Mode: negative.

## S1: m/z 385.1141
267.072   1.000 = C9H15O9-
223.061   0.657 = C11H11O5-
385.113   0.445 = precursor
91.055   0.413 = C7H7-
249.061   0.379 = C9H13O8-
113.024   0.371 = C5H5O3-
59.014   0.358 = C2H3O2-
71.014   0.298 = C3H3O2-
85.030   0.290 = C4H5O2-
149.024   0.274 = C8H5O3-
Result: Likely formula C17H22O10 ([M-H]-, ion C17H21O10-). Class: Organooxygen compounds. Energy setting: 27.5.
Possible structures for C17H22O10 [M-H]- (probability): O=C(Cc1ccccc1)OCC(O)COC1OC(C(=O)O)C(O)C(O)C1O (in silico), p=12%; O=C(Cc1ccccc1)OCC(CO)OC1OC(C(=O)O)C(O)C(O)C1O (in silico), p=3%; something else, p=85%

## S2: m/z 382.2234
382.223   1.000 = precursor
364.213   0.200 = C20H30NO5-
59.014   0.176 = C2H3O2-
173.046   0.114 = C7H9O5-
320.222   0.094
323.098   0.094
71.014   0.069 = C3H3O2-
85.066   0.062 = C5H9O-
73.030   0.060 = C3H5O2-
260.165   0.054 = C16H22NO2-
Result: The ion is C20H32NO6-. Energy setting: 27.5.

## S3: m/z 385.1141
121.030   1.000 = C7H5O2-
385.114   0.316 = precursor
267.072   0.257 = C9H15O9-
263.077   0.252 = C10H15O8-
113.025   0.152 = C5H5O3-
91.055   0.129 = C7H7-
85.030   0.126 = C4H5O2-
59.014   0.120 = C2H3O2-
71.014   0.116 = C3H3O2-
249.062   0.095 = C9H13O8-
Result: The ion is C17H21O10-. Class: Organooxygen compounds. Energy setting: 27.5.

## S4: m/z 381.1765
59.014   1.000 = C2H3O2-
201.092   0.229 = C13H13O2-
71.014   0.054 = C3H3O2-
89.024   0.048 = C3H5O3-
Result: The ion is C16H29O10-. Energy setting: 27.5.

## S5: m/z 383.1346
153.056   1.000 = C8H9O3-
339.144   0.605 = C17H23O7-
383.134   0.292 = precursor
197.045   0.226 = C9H9O5-
97.066   0.196 = C6H9O-
138.032   0.152 = C7H6O3-•
125.061   0.124 = C7H9O2-
221.118   0.105 = C13H17O3-
112.017   0.091
61.988   0.081
Result: Likely formula C18H24O9 ([M-H]-, ion C18H23O9-). Energy setting: 27.5.

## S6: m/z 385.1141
267.072   1.000 = C9H15O9-
91.055   0.437 = C7H7-
385.113   0.402 = precursor
113.024   0.358 = C5H5O3-
249.061   0.350 = C9H13O8-
59.014   0.345 = C2H3O2-
71.014   0.311 = C3H3O2-
85.029   0.281 = C4H5O2-
75.009   0.197 = C2H3O3-
99.009   0.127 = C4H3O3-
Result: Likely formula C17H22O10 ([M-H]-, ion C17H21O10-). Class: Organooxygen compounds. Energy setting: 27.5.
Possible structures for C17H22O10 [M-H]- (probability): O=C(Cc1ccccc1)OCC(O)COC1OC(C(=O)O)C(O)C(O)C1O (in silico), p=12%; O=C(Cc1ccccc1)OCC(CO)OC1OC(C(=O)O)C(O)C(O)C1O (in silico), p=3%; something else, p=85%

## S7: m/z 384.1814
384.181   1.000 = precursor
139.004   0.138
139.040   0.122 = C7H7O3-
127.040   0.115 = C6H7O3-
112.017   0.086 = C5H4O3-•
326.139   0.073 = C19H20NO4-
165.056   0.044 = C9H9O3-
144.006   0.037 = C5H4O5-•
55.019   0.036 = C3H3O-
134.061   0.035 = C8H8NO-
Result: Ion formula probably C22H26NO5-. Energy setting: 27.5.

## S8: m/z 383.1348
221.082   1.000 = C12H13O4-
177.092   0.374 = C11H13O2-
383.134   0.201 = precursor
203.071   0.105 = C12H11O3-
113.025   0.096 = C5H5O3-
61.988   0.082
222.085   0.063
107.050   0.052 = C7H7O-
Result: Likely formula C18H24O9 ([M-H]-, ion C18H23O9-). Energy setting: 27.5.

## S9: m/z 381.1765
59.014   1.000 = C2H3O2-
Result: The ion is C16H29O10-. Energy setting: 27.5.

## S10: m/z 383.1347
221.082   1.000 = C12H13O4-
177.092   0.521 = C11H13O2-
383.132   0.335 = precursor
122.037   0.237 = C7H6O2-•
229.062   0.109
194.045   0.101
100.004   0.098
136.017   0.082
153.056   0.064 = C8H9O3-
142.066   0.059
Result: Likely formula C18H24O9 ([M-H]-, ion C18H23O9-). Energy setting: 27.5.
Possible structures for C18H24O9 [M-H]- (probability): CCCCC1(O)OC(=O)c2cccc(OC3OC(CO)C(O)C(O)C3O)c21, p=37%; something else, p=63%

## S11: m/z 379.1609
129.092   1.000 = C7H13O2-
379.161   0.814 = precursor
113.024   0.221 = C5H5O3-
85.030   0.187 = C4H5O2-
249.061   0.166 = C9H13O8-
59.014   0.161 = C2H3O2-
75.009   0.153 = C2H3O3-
71.014   0.136 = C3H3O2-
99.009   0.087 = C4H3O3-
87.009   0.067 = C3H3O3-
Result: Likely formula C16H28O10 ([M-H]-, ion C16H27O10-). Class: Fatty Acyls. Energy setting: 27.5.

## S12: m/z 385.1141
267.072   1.000 = C9H15O9-
223.061   0.657 = C11H11O5-
385.113   0.445 = precursor
91.055   0.413 = C7H7-
249.061   0.379 = C9H13O8-
113.024   0.371 = C5H5O3-
59.014   0.358 = C2H3O2-
71.014   0.298 = C3H3O2-
85.030   0.290 = C4H5O2-
149.024   0.274 = C8H5O3-
Result: Likely formula C17H22O10 ([M-H]-, ion C17H21O10-). Class: Organooxygen compounds. Energy setting: 27.5.
Possible structures for C17H22O10 [M-H]- (probability): O=C(Cc1ccccc1)OCC(O)COC1OC(C(=O)O)C(O)C(O)C1O (in silico), p=12%; O=C(Cc1ccccc1)OCC(CO)OC1OC(C(=O)O)C(O)C(O)C1O (in silico), p=3%; something else, p=85%

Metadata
Source given for the study: Stemona japonica
MS platform: Q Exactive
Dataset: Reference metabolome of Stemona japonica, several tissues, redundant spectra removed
